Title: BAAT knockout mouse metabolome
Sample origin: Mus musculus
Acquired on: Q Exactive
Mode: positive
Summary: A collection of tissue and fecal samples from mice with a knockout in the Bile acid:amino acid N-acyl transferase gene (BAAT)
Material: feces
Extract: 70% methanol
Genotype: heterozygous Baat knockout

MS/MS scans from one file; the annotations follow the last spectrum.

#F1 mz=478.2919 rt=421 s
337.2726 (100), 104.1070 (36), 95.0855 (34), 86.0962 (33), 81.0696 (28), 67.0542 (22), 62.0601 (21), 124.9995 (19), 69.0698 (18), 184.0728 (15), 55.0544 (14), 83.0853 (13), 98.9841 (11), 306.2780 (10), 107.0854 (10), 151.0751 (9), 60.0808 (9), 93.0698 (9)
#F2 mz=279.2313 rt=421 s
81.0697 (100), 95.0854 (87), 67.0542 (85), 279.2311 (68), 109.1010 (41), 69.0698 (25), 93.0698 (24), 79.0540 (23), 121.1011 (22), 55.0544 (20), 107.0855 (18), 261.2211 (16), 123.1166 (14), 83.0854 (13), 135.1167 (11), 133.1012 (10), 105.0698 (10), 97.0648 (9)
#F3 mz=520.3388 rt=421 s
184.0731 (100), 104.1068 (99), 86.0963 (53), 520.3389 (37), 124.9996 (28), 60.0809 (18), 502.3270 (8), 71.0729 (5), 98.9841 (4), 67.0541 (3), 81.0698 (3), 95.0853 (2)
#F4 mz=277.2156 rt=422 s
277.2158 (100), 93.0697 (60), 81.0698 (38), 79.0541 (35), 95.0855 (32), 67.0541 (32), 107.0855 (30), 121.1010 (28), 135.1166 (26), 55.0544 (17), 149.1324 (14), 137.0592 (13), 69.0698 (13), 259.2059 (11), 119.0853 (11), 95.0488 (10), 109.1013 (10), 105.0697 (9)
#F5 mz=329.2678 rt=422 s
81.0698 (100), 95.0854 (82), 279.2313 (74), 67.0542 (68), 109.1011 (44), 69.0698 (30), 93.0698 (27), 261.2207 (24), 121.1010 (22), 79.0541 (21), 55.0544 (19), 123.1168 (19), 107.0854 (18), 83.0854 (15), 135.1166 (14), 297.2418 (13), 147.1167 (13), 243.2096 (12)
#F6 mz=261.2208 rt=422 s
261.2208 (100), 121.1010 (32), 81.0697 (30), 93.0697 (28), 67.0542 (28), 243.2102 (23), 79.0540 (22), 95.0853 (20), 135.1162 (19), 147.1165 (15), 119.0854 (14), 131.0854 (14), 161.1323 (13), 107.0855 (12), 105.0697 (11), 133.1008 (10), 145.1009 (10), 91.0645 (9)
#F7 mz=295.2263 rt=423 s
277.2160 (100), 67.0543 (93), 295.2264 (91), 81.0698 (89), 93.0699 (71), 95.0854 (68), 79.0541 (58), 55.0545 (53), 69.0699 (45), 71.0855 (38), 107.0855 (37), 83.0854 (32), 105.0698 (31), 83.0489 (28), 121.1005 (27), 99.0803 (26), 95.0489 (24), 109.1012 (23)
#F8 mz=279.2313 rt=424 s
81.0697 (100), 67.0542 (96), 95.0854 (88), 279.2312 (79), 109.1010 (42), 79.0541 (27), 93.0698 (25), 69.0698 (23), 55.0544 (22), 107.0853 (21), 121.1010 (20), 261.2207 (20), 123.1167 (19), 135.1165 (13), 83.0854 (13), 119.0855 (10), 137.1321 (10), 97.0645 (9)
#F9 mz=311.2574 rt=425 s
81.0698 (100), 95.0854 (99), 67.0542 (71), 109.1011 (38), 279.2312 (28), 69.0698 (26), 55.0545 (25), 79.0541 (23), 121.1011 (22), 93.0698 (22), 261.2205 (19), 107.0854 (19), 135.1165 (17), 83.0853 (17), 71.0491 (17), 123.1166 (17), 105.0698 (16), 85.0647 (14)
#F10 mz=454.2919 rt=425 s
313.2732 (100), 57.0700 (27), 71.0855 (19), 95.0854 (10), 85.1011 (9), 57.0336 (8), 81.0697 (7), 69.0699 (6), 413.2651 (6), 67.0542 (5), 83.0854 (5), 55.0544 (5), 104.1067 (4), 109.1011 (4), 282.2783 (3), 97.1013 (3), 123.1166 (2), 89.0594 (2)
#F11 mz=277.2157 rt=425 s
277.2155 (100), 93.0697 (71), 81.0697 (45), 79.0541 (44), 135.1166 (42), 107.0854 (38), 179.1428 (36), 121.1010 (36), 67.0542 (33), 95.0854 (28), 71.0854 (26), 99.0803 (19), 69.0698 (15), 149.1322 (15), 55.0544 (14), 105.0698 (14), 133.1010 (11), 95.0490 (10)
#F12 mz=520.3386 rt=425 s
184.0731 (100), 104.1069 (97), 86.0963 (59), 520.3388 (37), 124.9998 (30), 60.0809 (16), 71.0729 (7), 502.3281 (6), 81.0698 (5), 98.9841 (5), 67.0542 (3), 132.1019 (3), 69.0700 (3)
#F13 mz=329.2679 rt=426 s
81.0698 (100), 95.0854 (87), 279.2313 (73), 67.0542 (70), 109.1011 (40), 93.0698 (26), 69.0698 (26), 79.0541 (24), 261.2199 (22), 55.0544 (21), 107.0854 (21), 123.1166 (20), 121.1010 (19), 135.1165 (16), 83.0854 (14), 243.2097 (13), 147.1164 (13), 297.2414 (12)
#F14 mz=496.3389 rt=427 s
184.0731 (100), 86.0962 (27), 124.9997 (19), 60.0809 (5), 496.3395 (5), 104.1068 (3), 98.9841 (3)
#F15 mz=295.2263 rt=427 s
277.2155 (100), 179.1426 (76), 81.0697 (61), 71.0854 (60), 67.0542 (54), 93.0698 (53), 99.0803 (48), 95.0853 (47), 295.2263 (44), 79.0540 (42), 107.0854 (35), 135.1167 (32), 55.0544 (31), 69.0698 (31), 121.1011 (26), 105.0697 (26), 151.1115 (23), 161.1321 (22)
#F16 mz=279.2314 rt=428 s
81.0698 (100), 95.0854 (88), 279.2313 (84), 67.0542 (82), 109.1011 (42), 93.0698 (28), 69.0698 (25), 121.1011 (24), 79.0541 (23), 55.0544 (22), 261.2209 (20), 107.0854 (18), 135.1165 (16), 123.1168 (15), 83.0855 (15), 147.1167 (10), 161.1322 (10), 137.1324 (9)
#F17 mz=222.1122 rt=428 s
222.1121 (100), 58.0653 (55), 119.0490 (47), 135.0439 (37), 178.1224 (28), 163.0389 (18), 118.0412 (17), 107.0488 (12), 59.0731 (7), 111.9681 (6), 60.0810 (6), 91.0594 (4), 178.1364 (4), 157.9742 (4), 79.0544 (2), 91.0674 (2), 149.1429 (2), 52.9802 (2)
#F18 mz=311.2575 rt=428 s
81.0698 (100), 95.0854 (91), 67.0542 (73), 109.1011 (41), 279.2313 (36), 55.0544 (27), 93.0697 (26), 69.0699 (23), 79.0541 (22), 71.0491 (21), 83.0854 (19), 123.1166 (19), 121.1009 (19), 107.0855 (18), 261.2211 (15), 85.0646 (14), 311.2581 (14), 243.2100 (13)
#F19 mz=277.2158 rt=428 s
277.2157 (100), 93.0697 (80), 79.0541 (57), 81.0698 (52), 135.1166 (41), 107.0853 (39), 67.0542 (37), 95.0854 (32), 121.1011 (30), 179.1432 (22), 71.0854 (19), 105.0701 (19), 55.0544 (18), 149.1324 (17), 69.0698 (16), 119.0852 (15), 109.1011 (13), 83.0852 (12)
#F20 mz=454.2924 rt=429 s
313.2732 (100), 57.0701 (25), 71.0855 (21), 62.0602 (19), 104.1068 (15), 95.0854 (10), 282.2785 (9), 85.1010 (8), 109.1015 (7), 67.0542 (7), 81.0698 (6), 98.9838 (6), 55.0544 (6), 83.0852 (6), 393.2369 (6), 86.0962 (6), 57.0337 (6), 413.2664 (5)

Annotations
F1 (478.2919): Ion formula C23H45NO7P+; adduct and structure open. Likely class: Glycerophospholipids.
Peak assignments: 55.0544 C4H7+; 60.0808 C3H10N+; 62.0601 C2H8NO+; 67.0542 C5H7+; 69.0698 C5H9+; 81.0696 C6H9+; 83.0853 C6H11+; 86.0962 C5H12N+; 93.0698 C7H9+; 95.0855 C7H11+; 98.9841 H4O4P+; 104.1070 C5H14NO+; 107.0854 C8H11+; 124.9995 C2H6O4P+; 151.0751 C9H11O2+; 184.0728 C5H15NO4P+; 306.2780 C20H36NO+ (C3H9O6P lost); 337.2726 C21H37O3+ (C2H8NO4P lost)
F2 (279.2313): Ion formula C18H31O2+; adduct and structure open. Likely class: Fatty Acyls.
Peak assignments: 55.0544 C4H7+; 67.0542 C5H7+; 69.0698 C5H9+; 79.0540 C6H7+; 81.0697 C6H9+ (C12H22O2 lost); 83.0854 C6H11+ (C12H20O2 lost); 93.0698 C7H9+ (C11H22O2 lost); 95.0854 C7H11+ (C11H20O2 lost); 97.0648 C6H9O+ (C12H22O lost); 105.0698 C8H9+ (C10H22O2 lost); 107.0855 C8H11+ (C10H20O2 lost); 109.1010 C8H13+ (C10H18O2 lost); 121.1011 C9H13+ (C9H18O2 lost); 123.1166 C9H15+ (C9H16O2 lost); 133.1012 C10H13+ (C8H18O2 lost); 135.1167 C10H15+ (C8H16O2 lost); 261.2211 C18H29O+ (H2O lost); 279.2311 precursor
F3 (520.3388): lysophosphatidylcholine; LPC 18:2; C26H50NO7P; [M+H]+.
Peak assignments: 60.0809 C3H10N+; 86.0963 C5H12N+; 104.1068 C5H14NO+; 124.9996 C2H6O4P+; 184.0731 C5H15NO4P+; 502.3270 C26H49NO6P+ (H2O lost); 520.3389 precursor
F4 (277.2156): Ion formula C18H29O2+; adduct and structure open.
Peak assignments: 55.0544 C4H7+; 67.0541 C5H7+; 69.0698 C5H9+; 79.0541 C6H7+ (C12H22O2 lost); 81.0698 C6H9+ (C12H20O2 lost); 93.0697 C7H9+ (C11H20O2 lost); 95.0488 C6H7O+ (C12H22O lost); 95.0855 C7H11+ (C11H18O2 lost); 105.0697 C8H9+ (C10H20O2 lost); 107.0855 C8H11+ (C10H18O2 lost); 109.1013 C8H13+ (C10H16O2 lost); 119.0853 C9H11+ (C9H18O2 lost); 121.1010 C9H13+ (C9H16O2 lost); 135.1166 C10H15+ (C8H14O2 lost); 137.0592 C8H9O2+ (C10H20 lost); 149.1324 C11H17+ (C7H12O2 lost); 259.2059 C18H27O+ (H2O lost); 277.2158 precursor
F5 (329.2678): Ion C19H37O4+, likely [M+H]+ of C19H36O4; structure open. Confidence 0.87.
Peak assignments: 55.0544 C4H7+; 67.0542 C5H7+; 69.0698 C5H9+; 79.0541 C6H7+; 81.0698 C6H9+; 83.0854 C6H11+; 93.0698 C7H9+; 95.0854 C7H11+; 107.0854 C8H11+; 109.1011 C8H13+; 121.1010 C9H13+; 123.1168 C9H15+; 135.1166 C10H15+ (C9H22O4 lost); 147.1167 C11H15+ (C8H22O4 lost); 243.2096 C18H27+ (CH10O4 lost); 261.2207 C18H29O+ (CH8O3 lost); 279.2313 C18H31O2+ (CH6O2 lost); 297.2418 C18H33O3+ (CH4O lost)
F6 (261.2208): Ion formula C18H29O+; adduct and structure open. Confidence 1.00.
Peak assignments: 67.0542 C5H7+ (C13H22O lost); 79.0540 C6H7+ (C12H22O lost); 81.0697 C6H9+ (C12H20O lost); 93.0697 C7H9+ (C11H20O lost); 95.0853 C7H11+ (C11H18O lost); 105.0697 C8H9+ (C10H20O lost); 107.0855 C8H11+ (C10H18O lost); 119.0854 C9H11+ (C9H18O lost); 121.1010 C9H13+ (C9H16O lost); 131.0854 C10H11+ (C8H18O lost); 133.1008 C10H13+ (C8H16O lost); 135.1162 C10H15+ (C8H14O lost); 145.1009 C11H13+ (C7H16O lost); 147.1165 C11H15+ (C7H14O lost); 161.1323 C12H17+ (C6H12O lost); 243.2102 C18H27+ (H2O lost); 261.2208 precursor
F7 (295.2263): Ion formula C18H31O3+; adduct and structure open.
Peak assignments: 55.0545 C4H7+; 67.0543 C5H7+; 69.0699 C5H9+; 71.0855 C5H11+; 79.0541 C6H7+; 81.0698 C6H9+; 83.0489 C5H7O+; 83.0854 C6H11+; 93.0699 C7H9+; 95.0489 C6H7O+; 95.0854 C7H11+; 99.0803 C6H11O+ (C12H20O2 lost); 105.0698 C8H9+ (C10H22O3 lost); 107.0855 C8H11+ (C10H20O3 lost); 109.1012 C8H13+ (C10H18O3 lost); 121.1005 C9H13+ (C9H18O3 lost); 277.2160 C18H29O2+ (H2O lost); 295.2264 precursor
F8 (279.2313): Ion formula C18H31O2+; adduct and structure open.
Peak assignments: 55.0544 C4H7+; 67.0542 C5H7+; 69.0698 C5H9+; 79.0541 C6H7+; 81.0697 C6H9+ (C12H22O2 lost); 83.0854 C6H11+ (C12H20O2 lost); 93.0698 C7H9+ (C11H22O2 lost); 95.0854 C7H11+ (C11H20O2 lost); 97.0645 C6H9O+ (C12H22O lost); 107.0853 C8H11+ (C10H20O2 lost); 109.1010 C8H13+ (C10H18O2 lost); 119.0855 C9H11+ (C9H20O2 lost); 121.1010 C9H13+ (C9H18O2 lost); 123.1167 C9H15+ (C9H16O2 lost); 135.1165 C10H15+ (C8H16O2 lost); 137.1321 C10H17+ (C8H14O2 lost); 261.2207 C18H29O+ (H2O lost); 279.2312 precursor
F9 (311.2574): Ion formula C19H35O3+; adduct and structure open. Likely class: Fatty Acyls.
Peak assignments: 55.0545 C4H7+; 67.0542 C5H7+; 69.0698 C5H9+; 71.0491 C4H7O+; 79.0541 C6H7+; 81.0698 C6H9+; 83.0853 C6H11+; 85.0647 C5H9O+; 93.0698 C7H9+; 95.0854 C7H11+; 105.0698 C8H9+; 107.0854 C8H11+; 109.1011 C8H13+; 121.1011 C9H13+ (C10H22O3 lost); 123.1166 C9H15+ (C10H20O3 lost); 135.1165 C10H15+ (C9H20O3 lost); 261.2205 C18H29O+ (CH6O2 lost); 279.2312 C18H31O2+ (CH4O lost)
F10 (454.2919): lysophosphatidylethanolamine; LPE 16:0; C21H44NO7P; [M+H]+.
Peak assignments: 55.0544 C4H7+; 57.0336 C3H5O+; 57.0700 C4H9+; 67.0542 C5H7+; 69.0699 C5H9+; 71.0855 C5H11+; 81.0697 C6H9+; 83.0854 C6H11+; 85.1011 C6H13+; 95.0854 C7H11+; 313.2732 C19H37O3+ (C2H8NO4P lost); 413.2651 C19H42O7P+ (C2H3N lost)
F11 (277.2157): Ion formula C18H29O2+; adduct and structure open.
Peak assignments: 55.0544 C4H7+; 67.0542 C5H7+; 69.0698 C5H9+; 71.0854 C5H11+; 79.0541 C6H7+ (C12H22O2 lost); 81.0697 C6H9+ (C12H20O2 lost); 93.0697 C7H9+ (C11H20O2 lost); 95.0490 C6H7O+ (C12H22O lost); 95.0854 C7H11+ (C11H18O2 lost); 99.0803 C6H11O+ (C12H18O lost); 105.0698 C8H9+ (C10H20O2 lost); 107.0854 C8H11+ (C10H18O2 lost); 121.1010 C9H13+ (C9H16O2 lost); 133.1010 C10H13+ (C8H16O2 lost); 135.1166 C10H15+ (C8H14O2 lost); 149.1322 C11H17+ (C7H12O2 lost); 179.1428 C12H19O+ (C6H10O lost); 277.2155 precursor
F12 (520.3386): [M+H]+ of LPC 18:2, C26H50NO7P (rule-based lipid annotation).
Peak assignments: 60.0809 C3H10N+; 81.0698 C6H9+; 86.0963 C5H12N+; 98.9841 H4O4P+; 104.1069 C5H14NO+; 124.9998 C2H6O4P+; 184.0731 C5H15NO4P+; 502.3281 C26H49NO6P+ (H2O lost); 520.3388 precursor
F13 (329.2679): Ion C19H37O4+, likely [M+H]+ of C19H36O4; structure open. Confidence 0.87.
Peak assignments: 55.0544 C4H7+; 67.0542 C5H7+; 69.0698 C5H9+; 79.0541 C6H7+; 81.0698 C6H9+; 83.0854 C6H11+; 93.0698 C7H9+; 95.0854 C7H11+; 107.0854 C8H11+; 109.1011 C8H13+; 121.1010 C9H13+; 123.1166 C9H15+; 135.1165 C10H15+ (C9H22O4 lost); 147.1164 C11H15+ (C8H22O4 lost); 243.2097 C18H27+ (CH10O4 lost); 261.2199 C18H29O+ (CH8O3 lost); 279.2313 C18H31O2+ (CH6O2 lost); 297.2414 C18H33O3+ (CH4O lost)
F14 (496.3389): lysophosphatidylcholine; LPC 16:0; C24H50NO7P; [M+H]+.
Peak assignments: 60.0809 C3H10N+; 86.0962 C5H12N+; 124.9997 C2H6O4P+; 184.0731 C5H15NO4P+; 496.3395 precursor
F15 (295.2263): Ion formula C18H31O3+; adduct and structure open. Confidence 1.00.
Peak assignments: 55.0544 C4H7+; 67.0542 C5H7+; 69.0698 C5H9+; 71.0854 C5H11+; 79.0540 C6H7+; 81.0697 C6H9+; 93.0698 C7H9+; 95.0853 C7H11+; 99.0803 C6H11O+ (C12H20O2 lost); 105.0697 C8H9+ (C10H22O3 lost); 107.0854 C8H11+ (C10H20O3 lost); 121.1011 C9H13+ (C9H18O3 lost); 135.1167 C10H15+ (C8H16O3 lost); 151.1115 C10H15O+ (C8H16O2 lost); 161.1321 C12H17+ (C6H14O3 lost); 179.1426 C12H19O+ (C6H12O2 lost); 277.2155 C18H29O2+ (H2O lost); 295.2263 precursor
F16 (279.2314): Ion formula C18H31O2+; adduct and structure open. Likely class: Fatty Acyls. May be an in-source fragment. Confidence 1.00.
Peak assignments: 55.0544 C4H7+; 67.0542 C5H7+; 69.0698 C5H9+; 79.0541 C6H7+; 81.0698 C6H9+ (C12H22O2 lost); 83.0855 C6H11+ (C12H20O2 lost); 93.0698 C7H9+ (C11H22O2 lost); 95.0854 C7H11+ (C11H20O2 lost); 107.0854 C8H11+ (C10H20O2 lost); 109.1011 C8H13+ (C10H18O2 lost); 121.1011 C9H13+ (C9H18O2 lost); 123.1168 C9H15+ (C9H16O2 lost); 135.1165 C10H15+ (C8H16O2 lost); 137.1324 C10H17+ (C8H14O2 lost); 147.1167 C11H15+ (C7H16O2 lost); 161.1322 C12H17+ (C6H14O2 lost); 261.2209 C18H29O+ (H2O lost); 279.2313 precursor
F17 (222.1122): Ion formula C12H16NO3+; adduct and structure open.
Peak assignments: 58.0653 C3H8N+ (C9H8O3 lost); 60.0810 C3H10N+ (C9H6O3 lost); 79.0544 C6H7+ (C6H9NO3 lost); 107.0488 C7H7O+ (C5H9NO2 lost); 118.0412 C8H6O+•; 119.0490 C8H7O+ (C4H9NO2 lost); 135.0439 C8H7O2+ (C4H9NO lost); 163.0389 C9H7O3+ (C3H9N lost); 178.1224 C11H16NO+ (CO2 lost); 222.1121 precursor
F18 (311.2575): Ion formula C19H35O3+; adduct and structure open.
Peak assignments: 55.0544 C4H7+; 67.0542 C5H7+; 69.0699 C5H9+; 71.0491 C4H7O+; 79.0541 C6H7+; 81.0698 C6H9+; 83.0854 C6H11+; 85.0646 C5H9O+; 93.0697 C7H9+; 95.0854 C7H11+; 107.0855 C8H11+; 109.1011 C8H13+; 121.1009 C9H13+ (C10H22O3 lost); 123.1166 C9H15+ (C10H20O3 lost); 243.2100 C18H27+ (CH8O3 lost); 261.2211 C18H29O+ (CH6O2 lost); 279.2313 C18H31O2+ (CH4O lost); 311.2581 precursor
F19 (277.2158): Ion formula C18H29O2+; adduct and structure open. Likely class: Fatty Acyls.
Peak assignments: 55.0544 C4H7+; 67.0542 C5H7+; 69.0698 C5H9+; 71.0854 C5H11+; 79.0541 C6H7+ (C12H22O2 lost); 81.0698 C6H9+ (C12H20O2 lost); 83.0852 C6H11+ (C12H18O2 lost); 93.0697 C7H9+ (C11H20O2 lost); 95.0854 C7H11+ (C11H18O2 lost); 105.0701 C8H9+ (C10H20O2 lost); 107.0853 C8H11+ (C10H18O2 lost); 109.1011 C8H13+ (C10H16O2 lost); 119.0852 C9H11+ (C9H18O2 lost); 121.1011 C9H13+ (C9H16O2 lost); 135.1166 C10H15+ (C8H14O2 lost); 149.1324 C11H17+ (C7H12O2 lost); 179.1432 C12H19O+ (C6H10O lost); 277.2157 precursor
F20 (454.2924): Lipid: LPE 16:0 (C21H44NO7P, [M+H]+).
Peak assignments: 55.0544 C4H7+; 57.0337 C3H5O+; 57.0701 C4H9+; 62.0602 C2H8NO+; 67.0542 C5H7+; 71.0855 C5H11+; 81.0698 C6H9+; 83.0852 C6H11+; 85.1010 C6H13+; 95.0854 C7H11+; 98.9838 H4O4P+; 109.1015 C8H13+; 282.2785 C18H36NO+ (C3H9O6P lost); 313.2732 C19H37O3+ (C2H8NO4P lost); 413.2664 C19H42O7P+ (C2H3N lost)
